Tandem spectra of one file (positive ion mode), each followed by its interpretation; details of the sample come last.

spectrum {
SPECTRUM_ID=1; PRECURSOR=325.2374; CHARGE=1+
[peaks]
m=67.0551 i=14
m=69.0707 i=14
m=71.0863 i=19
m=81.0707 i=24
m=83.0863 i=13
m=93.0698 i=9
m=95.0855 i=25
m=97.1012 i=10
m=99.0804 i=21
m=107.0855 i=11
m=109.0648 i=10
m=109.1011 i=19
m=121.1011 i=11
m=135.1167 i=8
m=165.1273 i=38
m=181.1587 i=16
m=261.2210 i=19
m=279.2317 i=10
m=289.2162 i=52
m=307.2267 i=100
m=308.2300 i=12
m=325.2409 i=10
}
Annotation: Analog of FA 18:2;O; mass difference +27.9949, +CO. 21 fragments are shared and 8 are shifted. Likely C19H32O4, observed as [M+H]+. The link is tentative. Elutes at 380 s.

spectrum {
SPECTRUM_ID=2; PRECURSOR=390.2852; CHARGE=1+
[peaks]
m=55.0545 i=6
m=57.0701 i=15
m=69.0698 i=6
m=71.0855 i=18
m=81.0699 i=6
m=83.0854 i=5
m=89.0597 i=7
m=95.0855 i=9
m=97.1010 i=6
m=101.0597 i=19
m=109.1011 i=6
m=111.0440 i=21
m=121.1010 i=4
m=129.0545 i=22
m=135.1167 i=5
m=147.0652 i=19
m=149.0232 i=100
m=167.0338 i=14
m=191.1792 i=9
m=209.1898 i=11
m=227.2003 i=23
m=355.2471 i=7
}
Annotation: Main product ions: 227.2003 C14H27O2+, 149.0232 C8H5O3+, 129.0545 C6H9O3+. C20H40NO6+; most likely C20H36O6 as [M+NH4]+. No structure assigned. Class: Fatty Acyls. Confidence 0.99. Elutes at 379 s.

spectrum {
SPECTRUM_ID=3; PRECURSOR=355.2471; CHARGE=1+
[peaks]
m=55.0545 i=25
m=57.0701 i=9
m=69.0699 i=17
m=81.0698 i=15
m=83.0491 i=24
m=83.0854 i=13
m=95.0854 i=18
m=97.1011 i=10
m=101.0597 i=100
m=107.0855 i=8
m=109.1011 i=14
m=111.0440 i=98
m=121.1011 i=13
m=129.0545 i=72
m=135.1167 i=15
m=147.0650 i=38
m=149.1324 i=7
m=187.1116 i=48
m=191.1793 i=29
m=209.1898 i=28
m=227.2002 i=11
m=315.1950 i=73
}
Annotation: Composition C20H35O5+; not identified further. Confidence 0.98. Elutes at 378 s.

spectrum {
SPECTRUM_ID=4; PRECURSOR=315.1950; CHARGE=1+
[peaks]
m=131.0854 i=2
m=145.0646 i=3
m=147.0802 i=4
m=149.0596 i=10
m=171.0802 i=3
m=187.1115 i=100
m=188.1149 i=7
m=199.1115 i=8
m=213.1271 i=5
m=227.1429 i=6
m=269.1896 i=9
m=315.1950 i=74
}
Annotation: Putatively 1,4a-dimethyl-9-oxo-7-propan-2-yl-3,4,10,10a-tetrahydro-2H-phenanthrene-1-carboxylic acid (C20H26O3, [M+H]+): c12ccc(C(C)C)cc1C(=O)CC1C(C)(C(=O)O)CCCC21C. (Lipids and lipid-like molecules / Prenol lipids). Elutes at 374 s.

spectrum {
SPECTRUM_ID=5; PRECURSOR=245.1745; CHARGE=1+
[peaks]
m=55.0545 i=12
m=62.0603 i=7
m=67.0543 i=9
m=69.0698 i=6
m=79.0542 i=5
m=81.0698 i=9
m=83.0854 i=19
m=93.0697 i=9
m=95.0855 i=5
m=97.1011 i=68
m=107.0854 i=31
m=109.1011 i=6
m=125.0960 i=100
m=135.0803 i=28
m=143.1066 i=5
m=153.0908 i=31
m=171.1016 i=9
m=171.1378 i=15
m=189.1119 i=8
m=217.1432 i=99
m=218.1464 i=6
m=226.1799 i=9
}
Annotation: Peaks explained: 217.1432 C11H21O4+, 125.0960 C8H13O+, 97.1011 C7H13+. Level 2: Diethyl azelate | C13H24O4 | [M+H]+ | CCOC(=O)CCCCCCCC(=O)OCC. Elutes at 375 s.

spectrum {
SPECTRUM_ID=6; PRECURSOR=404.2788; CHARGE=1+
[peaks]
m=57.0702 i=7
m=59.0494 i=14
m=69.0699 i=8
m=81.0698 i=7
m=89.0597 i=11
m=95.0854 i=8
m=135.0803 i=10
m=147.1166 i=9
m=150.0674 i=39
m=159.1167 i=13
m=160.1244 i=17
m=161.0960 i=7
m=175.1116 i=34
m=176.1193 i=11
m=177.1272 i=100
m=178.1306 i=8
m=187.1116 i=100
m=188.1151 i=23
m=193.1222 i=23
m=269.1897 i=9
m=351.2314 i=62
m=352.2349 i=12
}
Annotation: C24H38NO4+; most likely C24H34O4 as [M+NH4]+. No structure assigned. Confidence 0.98. Elutes at 377 s.

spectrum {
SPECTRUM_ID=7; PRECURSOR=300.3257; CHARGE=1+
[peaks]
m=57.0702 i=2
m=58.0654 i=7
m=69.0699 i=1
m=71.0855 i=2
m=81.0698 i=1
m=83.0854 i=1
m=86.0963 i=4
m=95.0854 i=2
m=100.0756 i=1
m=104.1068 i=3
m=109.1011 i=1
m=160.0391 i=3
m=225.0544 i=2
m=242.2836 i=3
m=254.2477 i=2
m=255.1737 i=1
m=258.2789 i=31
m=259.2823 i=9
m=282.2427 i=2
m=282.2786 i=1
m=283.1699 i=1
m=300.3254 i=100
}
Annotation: Main product ions: 258.2789 C16H36NO+, 58.0654 C3H8N+. Composition C19H42NO+; not identified further. Class: Organonitrogen compounds. Confidence 0.97. Elutes at 379 s.
Structure candidates for C19H42NO [M]+, most likely first: 2-hydroxypropyl-dimethyl-tetradecylazanium, CCCCCCCCCCCCCC[N+](C)(C)CC(C)O, p=19% | not listed, p=81%

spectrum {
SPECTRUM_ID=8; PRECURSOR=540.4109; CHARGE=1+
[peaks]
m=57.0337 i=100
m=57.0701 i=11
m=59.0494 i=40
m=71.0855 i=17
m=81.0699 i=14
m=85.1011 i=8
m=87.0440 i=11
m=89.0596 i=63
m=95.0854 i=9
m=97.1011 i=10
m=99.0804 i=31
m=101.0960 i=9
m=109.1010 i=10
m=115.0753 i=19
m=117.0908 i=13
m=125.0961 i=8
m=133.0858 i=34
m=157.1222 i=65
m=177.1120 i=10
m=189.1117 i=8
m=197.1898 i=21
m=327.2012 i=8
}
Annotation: Composition C27H58NO9+; not identified further. This ion alone may not settle the call. Confidence 0.92. Elutes at 375 s.

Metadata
Source given for the study: built environment
Instrument: Q Exactive
Material: linoleum surface swab
Setting: research building
Extract: 50% ethanol
Method: C18 positive ESI Q Exactive Plus
Surface location: elevatorFloor
Dataset: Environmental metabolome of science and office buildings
Tags: built environment
